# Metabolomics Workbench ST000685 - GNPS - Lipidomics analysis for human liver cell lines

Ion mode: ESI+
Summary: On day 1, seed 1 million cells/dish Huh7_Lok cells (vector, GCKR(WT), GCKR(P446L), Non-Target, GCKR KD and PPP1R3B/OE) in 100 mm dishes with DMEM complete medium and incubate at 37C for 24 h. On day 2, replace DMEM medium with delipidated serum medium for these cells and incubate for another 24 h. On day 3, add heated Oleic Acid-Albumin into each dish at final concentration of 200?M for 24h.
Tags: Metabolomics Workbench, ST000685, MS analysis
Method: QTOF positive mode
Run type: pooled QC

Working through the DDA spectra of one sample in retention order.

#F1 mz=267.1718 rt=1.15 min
(98.9842, 100%) "H4O4P+",(267.1713, 40%) "C12H28O4P+ precursor",(155.0464, 32%) "C4H12O4P+",(211.1085, 26%) "C8H20O4P+ (*OP(=O)(OCCCC)OCCCC)",(151.0247, 2%),(57.0726, 2%),(80.9724, 2%),(109.1033, 2%),(192.9597, 2%),(237.1381, 2%),(80.9857, 1%),(249.1479, 1%),(116.9976, 1%),(207.1134, 1%)
What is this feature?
Tributyl phosphate, CCCCOP(=O)(OCCCC)OCCCC; C12H27O4P, [M+H]+. No standard was run. Class: Organic phosphoric acids and derivatives.
Candidates for C12H27O4P [M+H]+, with the chance of each: Tributyl phosphate, CCCCOP(=O)(OCCCC)OCCCC (0.92); something else (0.08)

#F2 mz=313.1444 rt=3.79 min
(149.0223, 100%) "C8H5O3+",(91.0544, 80%) "C7H7+",(205.0850, 18%) "C12H13O3+",(313.1423, 18%) "C19H21O4+ precursor",(210.9277, 4%),(121.0278, 3%),(253.2159, 2%),(65.0393, 2%),(239.0666, 2%),(57.0761, 1%)
What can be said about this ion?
Benzyl butyl phthalate, CCCCOC(=O)c1ccccc1C(=O)OCc1ccccc1 or a close isomer (C19H20O4, [M+H]+). Class: Benzene and substituted derivatives.
Candidates for C19H20O4 [M+H]+, with the chance of each: Benzyl butyl phthalate, CCCCOC(=O)c1ccccc1C(=O)OCc1ccccc1 (0.42); something else (0.58)

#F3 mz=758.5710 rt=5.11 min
(758.5710, 100%) "C42H81NO8P+ precursor",(698.5305, 21%),(184.0725, 19%) "C5H15NO4P+",(639.4584, 6%) "C36H66NO6P+•",(515.4623, 2%),(697.5289, 2%),(699.4553, 1%),(700.5375, 1%),(638.4521, 1%),(617.5120, 1%) "C39H69O5+",(514.4560, 1%),(706.5165, 1%),(740.5383, 1%)
What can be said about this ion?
Fragments are those of a phosphatidylcholine. Mass fits PC 34:2, C42H80NO8P, as [M+H]+.

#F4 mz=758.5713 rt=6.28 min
(758.5686, 100%),(184.0733, 53%) "C5H15NO4P+",(756.1309, 9%),(184.9565, 6%),(185.1621, 5%),(125.0005, 5%) "C2H6O4P+",(496.3412, 4%) "C24H51NO7P+",(86.0981, 3%),(502.3297, 1%),(575.5043, 1%),(478.3294, 1%),(104.1083, 1%),(756.5643, 1%),(166.0632, 1%)
What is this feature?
Lipid: PC 34:2 (C42H80NO8P, [M+H]+). Sum composition; the individual chains are not resolved.

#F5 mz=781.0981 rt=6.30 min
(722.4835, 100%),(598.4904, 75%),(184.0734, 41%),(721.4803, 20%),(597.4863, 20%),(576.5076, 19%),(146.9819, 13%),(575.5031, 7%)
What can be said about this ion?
Unassigned.

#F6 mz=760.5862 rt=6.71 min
(760.5855, 100%) "C42H83NO8P+ precursor",(184.0724, 53%) "C5H15NO4P+",(758.1407, 7%),(184.9556, 5%),(124.9996, 5%) "C2H6O4P+",(496.3402, 3%) "C24H51NO7P+",(185.1610, 2%),(86.0973, 2%) "C5H12N+",(504.3456, 1%),(577.5190, 1%),(478.3282, 1%),(184.8680, 1%),(185.0643, 1%),(104.1073, 1%)
Identity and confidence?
PC 34:1, C42H82NO8P, [M+H]+; phosphatidylcholine by its class-specific fragments.

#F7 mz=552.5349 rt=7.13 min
(264.2689, 100%) "C18H34N+",(534.5262, 69%) "C35H68NO2+ (H2O lost)",(282.2801, 21%) "C18H36NO+",(552.5374, 18%) "C35H70NO3+ precursor",(516.5157, 18%) "C35H66NO+ (2 H2O lost)",(252.2690, 14%) "C17H34N+",(504.5149, 6%) "C34H66NO+ (CH4O2 lost)",(270.2796, 3%),(532.8091, 1%)
Annotation?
ceramide; Cer 18:1;O2/17:0; C35H69NO3; [M+H]+. Double-bond positions are not determined.

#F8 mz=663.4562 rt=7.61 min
(607.3921, 100%) "C38H56O4P+ (C4H8 lost)",(663.4545, 100%) "C42H64O4P+ precursor",(551.3293, 88%) "C34H48O4P+",(495.2664, 71%) "C30H40O4P+",(439.2037, 28%) "C26H32O4P+",(383.1415, 11%) "C22H24O4P+",(327.0779, 4%),(661.3218, 3%),(605.4449, 1%)
Best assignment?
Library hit: Tris(2,4-di-tert-butylphenyl)phosphate; C42H63O4P; [M+H]+; C(C)(C)(C)c1ccc(OP(=O)(Oc2ccc(C(C)(C)C)cc2C(C)(C)C)Oc2ccc(C(C)(C)C)cc2C(C)(C)C)c(C(C)(C)C)c1. Class: Organic phosphoric acids and derivatives.

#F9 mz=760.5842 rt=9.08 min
(760.5864, 100%) "C42H83NO8P+ precursor",(184.0725, 27%) "C5H15NO4P+",(465.3949, 6%) "C29H53O4+",(599.5052, 5%) "C39H67O4+",(463.3755, 5%) "C29H51O4+",(743.6198, 4%),(461.3606, 4%),(573.4885, 2%),(489.3934, 2%),(185.0777, 2%),(487.3798, 1%),(571.4771, 1%),(543.4423, 1%),(519.4432, 1%) "C33H59O4+"
What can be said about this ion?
PC 34:1, C42H82NO8P, [M+H]+; phosphatidylcholine by its class-specific fragments. Sum composition; the individual chains are not resolved.

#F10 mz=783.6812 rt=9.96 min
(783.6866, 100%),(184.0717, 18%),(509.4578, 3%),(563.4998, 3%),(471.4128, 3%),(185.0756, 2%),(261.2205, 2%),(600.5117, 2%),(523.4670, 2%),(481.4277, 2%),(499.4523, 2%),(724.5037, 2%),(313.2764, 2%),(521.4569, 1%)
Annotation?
No annotation.

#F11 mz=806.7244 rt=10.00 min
(806.7254, 100%) "C50H96NO6+ precursor",(509.4582, 33%) "C32H61O4+",(547.4735, 25%) "C35H63O4+",(561.4891, 24%) "C36H65O4+",(533.4573, 14%) "C34H61O4+",(535.4738, 13%) "C34H63O4+",(507.4417, 12%) "C32H59O4+",(521.4576, 10%) "C33H61O4+",(589.5195, 8%) "C38H69O4+",(575.5045, 8%) "C37H67O4+",(549.4908, 6%) "C35H65O4+",(563.5062, 5%) "C36H67O4+",(519.4413, 5%) "C33H59O4+",(603.5353, 2%) "C39H71O4+"
Annotation?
[M+NH4]+ of TG 47:2, C50H92O6 (rule-based lipid annotation).

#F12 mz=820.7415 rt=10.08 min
(521.4571, 100%) "C33H61O4+",(549.4888, 79%) "C35H65O4+",(575.5048, 70%) "C37H67O4+",(547.4730, 70%) "C35H63O4+",(820.7405, 59%) "C51H98NO6+ precursor",(603.5362, 45%) "C39H71O4+",(523.4730, 31%) "C33H63O4+",(577.5200, 25%) "C37H69O4+",(803.7147, 8%) "C51H95O6+ (NH3 lost)",(265.2528, 3%),(818.0953, 3%),(237.2216, 2%),(211.2054, 1%),(239.2372, 1%)
Identity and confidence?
Level 3: TG 48:2 | C51H94O6 | [M+NH4]+.

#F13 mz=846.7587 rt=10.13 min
(549.4870, 100%) "C35H65O4+",(601.5183, 85%) "C39H69O4+",(575.5023, 85%) "C37H67O4+",(547.4714, 85%) "C35H63O4+",(573.4870, 83%) "C37H65O4+",(846.7545, 55%) "C53H100NO6+ precursor",(829.7286, 35%) "C53H97O6+ (NH3 lost)",(263.2370, 10%) "C18H31O+",(603.5327, 7%) "C39H71O4+",(811.7180, 6%) "C53H95O5+ (H2O + NH3 lost)",(844.0276, 5%),(237.2213, 3%),(265.2529, 3%),(245.2262, 3%)
What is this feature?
Level 3: TG 50:3 | C53H96O6 | [M+NH4]+. Sum composition; the individual chains are not resolved.

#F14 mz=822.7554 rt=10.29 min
(549.4870, 100%) "C35H65O4+",(523.4714, 83%) "C33H63O4+",(577.5184, 77%) "C37H69O4+",(822.7551, 42%) "C51H100NO6+ precursor",(551.5049, 39%) "C35H67O4+",(521.4567, 5%) "C33H61O4+",(805.7295, 4%) "C51H97O6+ (NH3 lost)",(605.5500, 4%),(239.2365, 3%),(265.2524, 3%),(211.2051, 3%),(820.1049, 3%),(313.2742, 2%),(547.7225, 2%)
What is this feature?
Level 3: TG 48:1 | C51H96O6 | [M+NH4]+.

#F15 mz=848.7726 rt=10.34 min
(575.5035, 100%) "C37H67O4+",(549.4879, 85%) "C35H65O4+",(551.5038, 59%) "C35H67O4+",(577.5187, 58%) "C37H69O4+",(603.5353, 45%) "C39H71O4+",(848.7727, 38%) "C53H102NO6+ precursor",(831.7470, 11%) "C53H99O6+ (NH3 lost)",(547.4736, 4%) "C35H63O4+",(239.2370, 4%) "C16H31O+",(846.0414, 4%),(550.0927, 4%),(263.2374, 4%) "C18H31O+",(313.2744, 4%) "C19H37O3+",(265.2529, 4%)
Best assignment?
triacylglycerol; TG 50:2; C53H98O6; [M+NH4]+.

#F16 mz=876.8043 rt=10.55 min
(577.5173, 100%) "C37H69O4+",(603.5326, 77%) "C39H71O4+",(876.8007, 33%) "C55H106NO6+ precursor",(859.7756, 12%) "C55H103O6+ (NH3 lost)",(577.9553, 12%),(579.0836, 8%),(578.5282, 8%),(265.2516, 7%) "C18H33O+",(604.1642, 6%),(578.2973, 6%),(578.1351, 5%),(575.5029, 4%) "C37H67O4+",(873.9810, 3%),(605.5420, 3%)
Best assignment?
triacylglycerol; TG 52:2; C55H102O6; [M+NH4]+.

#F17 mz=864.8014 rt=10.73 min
(864.8026, 100%) "C54H106NO6+ precursor",(591.5355, 35%) "C38H71O4+",(565.5183, 31%) "C36H69O4+",(577.5193, 23%) "C37H69O4+",(563.5041, 12%) "C36H67O4+",(551.5034, 6%) "C35H67O4+",(579.5330, 6%) "C37H71O4+",(605.5510, 5%) "C39H73O4+",(593.5494, 2%) "C38H73O4+",(847.7727, 2%) "C54H103O6+ (NH3 lost)",(607.5679, 1%),(619.5614, 1%),(589.6302, 1%),(265.2510, 1%)
What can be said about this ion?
Lipid: TG 51:1 (C54H102O6, [M+NH4]+).
